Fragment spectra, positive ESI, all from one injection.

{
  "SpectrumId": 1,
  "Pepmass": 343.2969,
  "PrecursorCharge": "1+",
  "ions": {"240.2331": [100, "C15H30NO+"], "85.0287": [9, "C4H5O2+"], "284.1952": 3, "86.0323": 2}
}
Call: The ion is C19H39N2O3+. Likely class: Carboxylic acids and derivatives. (p = 1.00). Elutes at 0.6 min. Collision energy 30.

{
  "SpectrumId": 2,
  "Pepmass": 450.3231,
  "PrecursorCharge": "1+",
  "ions": {"414.3016": [100, "C26H40NO3+"], "339.2695": [28, "C24H35O+"], "321.2589": [21, "C24H33+"], "76.0395": [15, "C2H6NO2+"], "215.1802": [13, "C16H23+"], "135.1174": [7, "C10H15+"], "211.1493": [7, "C16H19+"], "158.0816": [7, "C7H12NO3+"], "229.1604": [7, "C16H21O+"], "161.1331": [7, "C12H17+"], "107.0857": [6, "C8H11+"], "201.1654": [6, "C15H21+"], "121.1016": [6, "C9H13+"], "147.1169": [5, "C11H15+"], "149.1333": [5, "C11H17+"], "159.1175": [5, "C12H15+"], "229.1952": [4, "C17H25+"], "175.1489": [4, "C13H19+"], "225.1639": [4, "C17H21+"], "81.0702": [4, "C6H9+"], "133.1013": [4, "C10H13+"], "95.0857": 4}
}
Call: The ion is C26H44NO5+. Likely class: Steroids and steroid derivatives. (p = 1.00). Elutes at 0.6 min. Collision energy 30.

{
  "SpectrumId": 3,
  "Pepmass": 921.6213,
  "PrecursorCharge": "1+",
  "ions": {"472.3049": [100, "C26H43NNaO5+"], "454.2939": 4, "397.2728": 4}
}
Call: The ion is C52H86N2NaO10+. Likely class: Steroids and steroid derivatives. (p = 0.99). Elutes at 0.6 min. Collision energy 30.

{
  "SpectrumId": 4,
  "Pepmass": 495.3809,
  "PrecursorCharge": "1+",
  "ions": {"414.3018": [100, "C26H40NO3+"], "339.2697": 16, "432.3123": [15, "C26H42NO4+"], "321.2587": 9, "450.3225": [8, "C26H44NO5+"], "76.0395": [6, "C2H6NO2+"], "215.1804": [5, "C16H23+"], "229.1593": 3, "135.1171": 3, "158.0816": 3, "225.1650": 2, "161.1332": 2, "229.1958": 2, "147.1176": 2, "211.1494": 2, "201.1638": 2}
}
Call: C28H51N2O5+; most likely C28H47NO5 as [M+NH4]+. No structure assigned. Likely class: Steroids and steroid derivatives. (p = 0.74). Elutes at 0.7 min. Collision energy 30.
Possible structures for C28H47NO5 [M+NH4]+ (probability): CCOC(=O)CNC(=O)CCC(C)C1CCC2C3CCC4CC(O)CCC4(C)C3CC(O)C12C, p=6%; CCOC(=O)CNC(=O)CCC(C)C1CCC2C3C(O)CC4CC(O)CCC4(C)C3CCC12C, p=6%; CCOC1CCC2(C)C(C1)CC(O)C1C2CCC2(C)C(C(C)CCC(=O)NCC(=O)O)CCC12 (in silico), p=3%; not listed, p=85%

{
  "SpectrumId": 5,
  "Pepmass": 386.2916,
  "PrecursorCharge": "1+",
  "ions": {"386.2911": [100, "C21H40NO5+ (precursor)"], "95.0858": [25, "C7H11+"], "109.1015": [24, "C8H13+"], "183.1749": [18, "C12H23O+"], "83.0858": [10, "C6H11+"], "165.1642": [10, "C12H21+"], "85.0286": [8, "C4H5O2+"], "81.0703": [7, "C6H9+"], "123.1172": [4, "C9H15+"], "144.1025": [3, "C7H14NO2+"], "327.2186": [2, "C18H31O5+"], "97.1012": [2, "C7H13+"], "348.9018": 1, "319.7765": 1}
}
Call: C21H40NO5+; most likely C21H39NO5 as [M+H]+. No structure assigned. (p = 0.84). Elutes at 0.7 min. Collision energy 30.

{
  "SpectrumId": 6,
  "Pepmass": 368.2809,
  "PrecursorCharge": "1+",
  "ions": {"85.0287": [100, "C4H5O2+"], "368.2809": [81, "C21H38NO4+ (precursor)"], "196.8411": 7, "189.1645": [6, "C14H21+"], "81.0700": 4, "133.1014": 4, "109.1018": 3, "123.1172": 2, "97.1014": 2}
}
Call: The ion is C21H38NO4+. Likely class: Fatty Acyls. (p = 1.00). Elutes at 0.7 min. Collision energy 30.

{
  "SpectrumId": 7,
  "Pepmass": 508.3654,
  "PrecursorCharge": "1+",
  "ions": {"454.3332": [100, "C29H44NO3+"], "379.3007": [37, "C27H39O+"], "253.1966": [17, "C19H25+"], "472.3441": [16, "C29H46NO4+"], "145.1012": [9, "C11H13+"], "159.1181": [6, "C12H15+"], "97.1019": [5, "C7H13+"], "200.1287": [5, "C10H18NO3+"], "227.1805": [5, "C17H23+"], "241.1961": [5, "C18H25+"], "213.1653": [5, "C16H21+"], "281.2278": 5, "76.0397": 4, "171.1178": 4, "81.0703": 3, "147.1181": 3, "274.9220": 3, "173.1329": 3, "199.1485": 3, "163.0729": 3, "187.1487": 3, "143.0861": 3}
}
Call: C29H50NO6+; most likely C29H49NO6 as [M+H]+. No structure assigned. Likely class: Steroids and steroid derivatives. (p = 0.95). Elutes at 0.7 min. Collision energy 30.
Possible structures for C29H49NO6 [M+H]+ (probability): CC(CCCC(C)C1CCC2C3C(O)CC4CC(O)CCC4(C)C3CC(O)C12C)C(=O)NCC(=O)O (in silico), p=12%; not listed, p=88%

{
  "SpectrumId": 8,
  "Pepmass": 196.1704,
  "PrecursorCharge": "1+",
  "ions": {"196.1703": [100, "C12H22NO+ (precursor)"], "95.0857": [1, "C7H11+"], "84.0446": [1, "C4H6NO+"], "81.0702": [1, "C6H9+"]}
}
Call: The ion is C12H22NO+. (p = 1.00). Elutes at 0.7 min. Collision energy 30.

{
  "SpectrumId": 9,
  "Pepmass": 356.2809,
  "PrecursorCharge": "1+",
  "ions": {"356.2807": [100, "C20H38NO4+ (precursor)"], "85.0287": [97, "C4H5O2+"], "297.2075": [18, "C17H29O4+"], "97.1016": [9, "C7H13+"], "83.0856": [8, "C6H11+"], "90.9768": 4, "144.1022": 3, "195.1751": 3, "177.1640": 3, "111.1172": 3}
}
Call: Fragments are those of a acylcarnitine. Mass fits CAR 13:1, C20H37NO4, as [M+H]+. Elutes at 0.7 min. Collision energy 30.

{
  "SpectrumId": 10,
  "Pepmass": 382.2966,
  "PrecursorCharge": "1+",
  "ions": {"382.2964": [100, "C22H40NO4+ (precursor)"], "85.0288": [49, "C4H5O2+"], "109.1016": [10, "C8H13+"], "123.1172": [9, "C9H15+"], "97.1013": [4, "C7H13+"], "83.0855": [4, "C6H11+"], "144.1014": [3, "C7H14NO2+"], "241.1440": [2, "C13H21O4+"], "153.1277": [2, "C10H17O+"], "255.1604": [2, "C14H23O4+"], "203.1801": 2, "95.0853": 2, "200.9943": 2, "81.0699": 2, "111.1171": 2, "139.1123": 1, "80.9480": 1, "147.1172": 1, "255.2575": 1}
}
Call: The ion is C22H40NO4+. (p = 1.00). Elutes at 0.7 min. Collision energy 30.

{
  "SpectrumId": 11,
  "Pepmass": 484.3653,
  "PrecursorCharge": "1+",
  "ions": {"413.3065": [100, "C27H41O3+"], "431.3172": [34, "C27H43O4+"], "367.2994": 6, "484.3606": [5, "C27H50NO6+ (precursor)"], "213.1641": 4, "255.2127": 3, "145.1021": 3, "227.1806": 3, "159.1169": 3, "253.1966": 3, "199.1494": 3, "241.1970": 2}
}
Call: [M+NH4]+ of C27H46O6: CC(CCCC(CO)C(=O)O)C1CCC2C3C(O)CC4CC(O)CCC4(C)C3CC(O)C12C, or an isomer much like it. Likely class: Steroids and steroid derivatives. (p = 0.95). Elutes at 0.7 min. Collision energy 30.
Possible structures for C27H46O6 [M+NH4]+ (probability): CC(CCC(O)C(C)C(=O)O)C1CCC2C3C(O)CC4CC(O)CCC4(C)C3CC(O)C12C, p=24%; CC(CCCC(CO)C(=O)O)C1CCC2C3C(O)CC4CC(O)CCC4(C)C3CC(O)C12C, p=13%; CC(CC(O)CC(C)C1CCC2C3C(O)CC4CC(O)CCC4(C)C3CC(O)C12C)C(=O)O, p=4%; CC(CCCC(C)C1CCC2C3C(O)CC4CC(O)C(O)CC4(C)C3CC(O)C12C)C(=O)O, p=3%; not listed, p=56%

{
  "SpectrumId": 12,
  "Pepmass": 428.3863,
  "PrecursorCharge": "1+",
  "ions": {"88.1124": [100, "C5H14N+"], "341.2816": [9, "C19H37N2O3+"], "216.1966": [7, "C12H26NO2+"], "198.1860": 3, "100.1121": 2}
}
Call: Formula only (level 4): C24H49N3O3, [M+H]+. Elutes at 0.7 min. Collision energy 30.

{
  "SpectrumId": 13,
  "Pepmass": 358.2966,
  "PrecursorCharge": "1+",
  "ions": {"85.0287": [100, "C4H5O2+"], "358.2964": [79, "C20H40NO4+ (precursor)"], "299.2229": [13, "C17H31O4+"], "197.1907": [6, "C13H25O+"], "144.1025": 3, "71.0857": 3}
}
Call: Lipid: CAR 13:0 (C20H39NO4, [M+H]+). Elutes at 0.8 min. Collision energy 30.

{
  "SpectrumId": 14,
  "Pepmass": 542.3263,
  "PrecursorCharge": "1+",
  "ions": {"184.0740": [100, "C5H15NO4P+"], "86.0967": [8, "C5H12N+"], "125.0001": 4, "542.3264": [4, "C28H49NO7P+ (precursor)"], "104.1074": 3}
}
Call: The ion is C28H49NO7P+. Likely class: Glycerophospholipids. (p = 1.00). Elutes at 0.8 min. Collision energy 30.

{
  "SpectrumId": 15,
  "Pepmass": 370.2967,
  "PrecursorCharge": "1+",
  "ions": {"85.0287": [100, "C4H5O2+"], "370.2963": [92, "C21H40NO4+ (precursor)"], "311.2229": [10, "C18H31O4+"], "191.1808": 4, "209.1909": 3, "144.1026": 3, "121.1015": 2}
}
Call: Fragments are those of a acylcarnitine. Mass fits CAR 14:1, C21H39NO4, as [M+H]+. Elutes at 0.8 min. Collision energy 30.

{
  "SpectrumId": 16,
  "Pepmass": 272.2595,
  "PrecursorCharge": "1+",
  "ions": {"272.2594": [100, "C16H34NO2+ (precursor)"], "100.0760": [43, "C5H10NO+"], "254.2494": [16, "C16H32NO+"], "197.1100": 5, "197.0903": 2, "237.8306": 1, "228.0266": 1}
}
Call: C16H34NO2+; most likely C16H33NO2 as [M+H]+. No structure assigned. (p = 0.79). Elutes at 0.8 min. Collision energy 30.

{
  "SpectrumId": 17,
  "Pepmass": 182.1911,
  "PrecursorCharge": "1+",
  "ions": {"182.1911": [100, "C12H24N+ (precursor)"], "100.1124": [13, "C6H14N+"], "83.0858": [6, "C6H11+"], "139.1233": 5, "150.8839": 1}
}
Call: The ion is C12H24N+. (p = 1.00). Elutes at 0.8 min. Collision energy 30.

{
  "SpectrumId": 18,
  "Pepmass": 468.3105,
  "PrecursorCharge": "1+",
  "ions": {"184.0740": [100, "C5H15NO4P+"], "104.1073": [81, "C5H14NO+"], "468.3102": [41, "C22H47NO7P+ (precursor)"], "86.0967": [15, "C5H12N+"], "450.2999": [11, "C22H45NO6P+"], "124.9999": [4, "C2H6O4P+"], "285.2418": 3, "196.7932": 3}
}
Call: Level 3: LPC 14:0 | C22H46NO7P | [M+H]+. Branching and the place of the chain on the backbone are not determined. Elutes at 0.9 min. Collision energy 30.

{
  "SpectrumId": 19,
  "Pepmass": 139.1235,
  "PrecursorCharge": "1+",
  "ions": {"139.1235": [100, "C8H15N2+ (precursor)"], "98.0967": [11, "C6H12N+"], "111.0920": [10, "C6H11N2+"], "97.0763": [4, "C5H9N2+"], "70.0655": [2, "C4H8N+"]}
}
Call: The ion is C8H15N2+. (p = 1.00). Elutes at 1.0 min. Collision energy 30.

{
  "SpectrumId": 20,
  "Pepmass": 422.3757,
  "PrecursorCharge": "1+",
  "ions": {"297.2913": [100, "C18H37N2O+"], "422.3773": [46, "C25H48N3O2+ (precursor)"], "323.2706": [42, "C19H35N2O2+"], "100.1124": [38, "C6H14N+"], "197.2021": [15, "C12H25N2+"], "198.1861": [10, "C12H24NO+"], "85.0286": [7, "C4H5O2+"], "280.2652": 2, "241.1928": 2}
}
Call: C25H48N3O2+; most likely C25H47N3O2 as [M+H]+. No structure assigned. (p = 0.98). Elutes at 1.0 min. Collision energy 30.
Possible structures for C25H47N3O2 [M+H]+ (probability): O=C(CCCCCCCCCCCNC(=O)NC1CCCCC1)NC1CCCCC1 (in silico), p=23%; not listed, p=77%

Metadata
Organism: Homo sapiens
Instrument: Thermo Q Exactive Plus Orbitrap
Sample: method: CSH, positive mode; material: jejunum lumen supernatant; time: time point 18; factor: Time point 18
Title: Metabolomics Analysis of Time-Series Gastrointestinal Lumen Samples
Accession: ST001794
